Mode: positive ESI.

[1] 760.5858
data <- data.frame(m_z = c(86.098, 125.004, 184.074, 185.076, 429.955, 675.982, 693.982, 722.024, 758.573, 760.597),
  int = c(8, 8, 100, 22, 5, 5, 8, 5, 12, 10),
  annotation = c(NA, NA, "C5H15NO4P+", NA, NA, NA, NA, NA, NA, NA))
Annotation: PC 34:1, C42H82NO8P, [M+H]+; phosphatidylcholine by its class-specific fragments. RT 799 s.

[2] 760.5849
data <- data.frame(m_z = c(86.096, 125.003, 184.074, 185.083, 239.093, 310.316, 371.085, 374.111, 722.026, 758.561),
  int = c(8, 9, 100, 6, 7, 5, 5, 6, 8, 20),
  annotation = c("C5H12N+", NA, "C5H15NO4P+", NA, NA, NA, NA, NA, NA, NA))
Annotation: Fragments are those of a phosphatidylcholine. Mass fits PC 34:1, C42H82NO8P, as [M+H]+. RT 800 s.

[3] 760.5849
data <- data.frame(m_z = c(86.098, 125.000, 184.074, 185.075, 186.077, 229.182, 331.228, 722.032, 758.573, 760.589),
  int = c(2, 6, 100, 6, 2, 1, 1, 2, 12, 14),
  annotation = c(NA, "C2H6O4P+", "C5H15NO4P+", NA, NA, NA, NA, NA, NA, "precursor"))
Annotation: [M+H]+ of PC 34:1, C42H82NO8P (rule-based lipid annotation). RT 765 s.

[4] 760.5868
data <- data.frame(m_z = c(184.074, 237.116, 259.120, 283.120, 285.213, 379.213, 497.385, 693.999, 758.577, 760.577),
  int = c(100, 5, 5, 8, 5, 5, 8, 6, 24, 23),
  annotation = c("C5H15NO4P+", NA, NA, NA, NA, NA, NA, NA, NA, "precursor"))
Annotation: PC 34:1, C42H82NO8P, [M+H]+; phosphatidylcholine by its class-specific fragments. RT 798 s.

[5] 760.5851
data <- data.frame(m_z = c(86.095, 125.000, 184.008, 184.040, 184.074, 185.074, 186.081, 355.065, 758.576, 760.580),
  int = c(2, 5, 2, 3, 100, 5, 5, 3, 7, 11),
  annotation = c(NA, "C2H6O4P+", NA, NA, "C5H15NO4P+", NA, NA, NA, NA, "precursor"))
Annotation: [M+H]+ of PC 34:1, C42H82NO8P (rule-based lipid annotation). RT 762 s.

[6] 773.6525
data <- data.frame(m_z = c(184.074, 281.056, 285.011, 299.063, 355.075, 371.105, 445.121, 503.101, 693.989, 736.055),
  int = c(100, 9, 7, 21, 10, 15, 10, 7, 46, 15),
  annotation = c("C5H15NO4P+", NA, NA, NA, NA, NA, NA, NA, NA, NA))
Annotation: Level 3: SM 39:1;O2 | C44H89N2O6P | [M+H]+. Only the total of carbons and double bonds is known. RT 770 s.

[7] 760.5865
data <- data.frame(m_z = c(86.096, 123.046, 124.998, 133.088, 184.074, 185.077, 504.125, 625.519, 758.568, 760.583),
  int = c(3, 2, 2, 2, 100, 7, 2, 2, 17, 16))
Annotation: Lipid: PC 34:1 (C42H82NO8P, [M+H]+). RT 763 s.

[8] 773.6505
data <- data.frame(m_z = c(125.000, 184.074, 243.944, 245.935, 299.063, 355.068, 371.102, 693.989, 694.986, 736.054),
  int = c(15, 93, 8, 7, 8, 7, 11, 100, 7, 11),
  annotation = c("C2H6O4P+", "C5H15NO4P+", NA, NA, NA, NA, NA, NA, NA, NA))
Annotation: [M+H]+ of SM 39:1;O2, C44H89N2O6P (rule-based lipid annotation). RT 765 s.

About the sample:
Acquired on: maXis 4G
Run type: blank
Title: Nobel twin study blood plasma
MassIVE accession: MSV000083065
